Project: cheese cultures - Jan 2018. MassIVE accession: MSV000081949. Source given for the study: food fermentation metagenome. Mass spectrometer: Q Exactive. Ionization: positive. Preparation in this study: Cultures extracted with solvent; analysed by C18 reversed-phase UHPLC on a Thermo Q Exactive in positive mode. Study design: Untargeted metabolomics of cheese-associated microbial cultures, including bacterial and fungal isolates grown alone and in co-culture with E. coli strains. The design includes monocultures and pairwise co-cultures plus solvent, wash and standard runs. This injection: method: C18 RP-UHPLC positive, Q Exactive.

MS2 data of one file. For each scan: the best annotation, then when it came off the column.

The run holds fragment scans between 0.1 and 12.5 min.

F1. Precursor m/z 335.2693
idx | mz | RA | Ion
1 | 335.2688 | 100 | C20H35N2O2+ (precursor)
2 | 252.1960 | 29 | C15H26NO2+ (loss of C5H9N)
3 | 84.0808 | 16 | C5H10N+
4 | 278.2104 | 11 | C17H28NO2+ (loss of C3H7N)
5 | 129.1018 | 10 | C6H13N2O+
6 | 84.0443 | 4 | C4H6NO+
7 | 72.0811 | 3 | C4H10N+
8 | 86.0967 | 3 | C5H12N+
9 | 92.0669 | 3 | 
10 | 120.8951 | 3 | 
11 | 145.0462 | 3 | 
12 | 232.7513 | 3 | 
13 | 102.0551 | 3 | C4H8NO2+
Interpretation: Composition C20H35N2O2+; not identified further. (p = 0.90). Observed at 1.76 min.

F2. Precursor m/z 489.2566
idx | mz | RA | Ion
1 | 72.0810 | 100 | C4H10N+
2 | 215.1391 | 55 | C10H19N2O3+
3 | 148.0604 | 41 | C5H10NO4+
4 | 247.1284 | 39 | C10H19N2O5+
5 | 243.1336 | 27 | C11H19N2O4+
6 | 86.0964 | 25 | C5H12N+
7 | 197.1286 | 20 | C10H17N2O2+
8 | 129.0655 | 7 | C5H9N2O2+
9 | 102.0549 | 7 | C4H8NO2+
10 | 84.0443 | 6 | C4H6NO+
11 | 225.1235 | 5 | C11H17N2O3+
12 | 342.2026 | 4 | 
13 | 453.1585 | 3 | 
14 | 105.0198 | 3 | 
Interpretation: C21H37N4O9+; most likely C21H36N4O9 as [M+H]+. No structure assigned. (p = 1.00). Observed at 2.23 min.
Chance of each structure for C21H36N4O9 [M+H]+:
CC(C)CC(NC(=O)C(N)CCC(=O)O)C(=O)NC(C(=O)NC(CCC(=O)O)C(=O)O)C(C)C (in silico) 0.06
CCC(C)C(NC(=O)C(N)CCC(=O)O)C(=O)NC(C(=O)NC(CCC(=O)O)C(=O)O)C(C)C (in silico) 0.04
other 0.90

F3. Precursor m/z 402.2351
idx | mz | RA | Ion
1 | 72.0810 | 100 | C4H10N+
2 | 133.0607 | 50 | C4H9N2O3+
3 | 86.0964 | 26 | C5H12N+
4 | 171.1127 | 24 | C8H15N2O2+
5 | 129.1024 | 12 | C6H13N2O+
6 | 232.1297 | 11 | C9H18N3O4+ (loss of C8H14N2O2)
7 | 270.1819 | 10 | C13H24N3O3+ (loss of C4H8N2O3)
8 | 225.1588 | 4 | 
9 | 143.1176 | 4 | 
10 | 84.0810 | 3 | 
11 | 402.2367 | 3 | C17H32N5O6+ (precursor)
Interpretation: C17H32N5O6+; most likely C17H31N5O6 as [M+H]+. No structure assigned. (p = 0.99). Observed at 1.50 min.
Chance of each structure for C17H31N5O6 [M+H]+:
CCC(C)C(N)C(=O)NCC(=O)NC(C(=O)NC(CC(N)=O)C(=O)O)C(C)C (in silico) 0.10
CC(C)CC(N)C(=O)NCC(=O)NC(C(=O)NC(CC(N)=O)C(=O)O)C(C)C (in silico) 0.06
other 0.84

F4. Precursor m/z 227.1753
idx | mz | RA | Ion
1 | 227.1754 | 100 | C12H23N2O2+ (precursor)
2 | 96.0808 | 21 | C6H10N+ (loss of C6H13NO2)
3 | 209.1648 | 21 | C12H21N2O+ (loss of H2O)
4 | 114.0914 | 15 | C6H12NO+ (loss of C6H11NO)
5 | 69.0703 | 3 | C5H9+ (loss of C7H14N2O2)
6 | 113.1071 | 3 | C6H13N2+ (loss of C6H10O2)
7 | 70.0654 | 2 | C4H8N+ (loss of C8H15NO2)
8 | 84.0444 | 2 | C4H6NO+ (loss of C8H17NO)
9 | 116.0704 | 2 | C5H10NO2+ (loss of C7H13N)
10 | 79.0543 | 2 | C6H7+ (loss of C6H16N2O2)
11 | 97.0647 | 1 | 
Interpretation: Composition C12H23N2O2+; not identified further. (p = 0.99). Observed at 1.46 min.

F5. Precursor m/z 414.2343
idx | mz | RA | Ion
1 | 244.1292 | 100 | C10H18N3O4+ (loss of C8H14N2O2)
2 | 70.0654 | 43 | C4H8N+
3 | 147.0764 | 38 | C5H11N2O3+
4 | 143.1180 | 11 | C7H15N2O+
5 | 130.0498 | 10 | C5H8NO3+
6 | 227.1027 | 8 | C10H15N2O4+ (loss of C8H17N3O2)
7 | 84.0443 | 7 | C4H6NO+
8 | 86.0966 | 4 | 
Interpretation: C18H32N5O6+; most likely C18H31N5O6 as [M+H]+. No structure assigned. (p = 1.00). Observed at 1.72 min.
Chance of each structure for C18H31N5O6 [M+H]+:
CC(C)CC(NC(=O)CN)C(=O)N1CCCC1C(=O)NC(CCC(N)=O)C(=O)O (in silico) 0.06
CCC(C)C(NC(=O)CN)C(=O)N1CCCC1C(=O)NC(CCC(N)=O)C(=O)O (in silico) 0.05
other 0.89

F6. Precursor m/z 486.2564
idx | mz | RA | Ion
1 | 70.0654 | 100 | C4H8N+
2 | 373.1714 | 34 | C15H25N4O7+ (loss of C6H11NO)
3 | 258.1079 | 33 | C10H16N3O5+
4 | 101.0710 | 25 | C4H9N2O+
5 | 226.1187 | 25 | C10H16N3O3+
6 | 486.2567 | 25 | C21H36N5O8+ (precursor)
7 | 183.1488 | 21 | C10H19N2O+
8 | 259.0923 | 20 | C10H15N2O6+
9 | 84.0443 | 16 | C4H6NO+
10 | 211.1440 | 15 | C11H19N2O2+
11 | 115.0868 | 13 | C5H11N2O+
12 | 86.0964 | 13 | C5H12N+
13 | 276.1186 | 13 | C10H18N3O6+
14 | 198.1234 | 9 | C9H16N3O2+
Interpretation: C21H36N5O8+; most likely C21H35N5O8 as [M+H]+. No structure assigned. (p = 0.98). Observed at 1.87 min.
Chance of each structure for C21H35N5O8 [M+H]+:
CCC(C)C(N)C(=O)N1CCCC1C(=O)NC(CCC(N)=O)C(=O)NC(CCC(=O)O)C(=O)O (in silico) 0.07
CC(C)CC(N)C(=O)N1CCCC1C(=O)NC(CCC(N)=O)C(=O)NC(CCC(=O)O)C(=O)O (in silico) 0.03
other 0.90

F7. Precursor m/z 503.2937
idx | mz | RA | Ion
1 | 241.1291 | 100 | 
2 | 503.2925 | 99 | C20H39N8O7+ (precursor)
3 | 486.2662 | 60 | C20H36N7O7+ (loss of NH3)
4 | 258.1557 | 48 | C10H20N5O3+
5 | 74.0602 | 44 | C3H8NO+
6 | 86.0964 | 33 | C5H12N+
7 | 223.1189 | 29 | C10H15N4O2+
8 | 115.0862 | 13 | C5H11N2O+
9 | 70.0653 | 12 | C4H8N+
10 | 133.0607 | 12 | C4H9N2O3+
11 | 197.1025 | 12 | 
12 | 371.2402 | 10 | C16H31N6O4+ (loss of C4H8N2O3)
13 | 450.0524 | 9 | 
14 | 402.9436 | 8 | 
Interpretation: C20H39N8O7+; most likely C20H38N8O7 as [M+H]+. No structure assigned. (p = 0.97). Observed at 2.46 min.
